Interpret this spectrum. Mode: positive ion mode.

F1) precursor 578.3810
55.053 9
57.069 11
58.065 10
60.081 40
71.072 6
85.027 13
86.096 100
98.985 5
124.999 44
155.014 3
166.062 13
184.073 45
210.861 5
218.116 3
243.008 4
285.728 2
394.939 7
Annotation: The ion is C29H57NO8P+. Class: Glycerophospholipids. (p = 0.98). RT 3.5 min.
Peak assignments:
m/z 57.069 C4H9+
m/z 58.065 C3H8N+
m/z 60.081 C3H10N+
m/z 85.027 C4H5O2+
m/z 86.096 C5H12N+
m/z 124.999 C2H6O4P+
m/z 166.062 C5H13NO3P+
m/z 184.073 C5H15NO4P+

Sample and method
Species: Tunicata
Mass spectrometer: 6545 Q-TOF LC/MS
Preparation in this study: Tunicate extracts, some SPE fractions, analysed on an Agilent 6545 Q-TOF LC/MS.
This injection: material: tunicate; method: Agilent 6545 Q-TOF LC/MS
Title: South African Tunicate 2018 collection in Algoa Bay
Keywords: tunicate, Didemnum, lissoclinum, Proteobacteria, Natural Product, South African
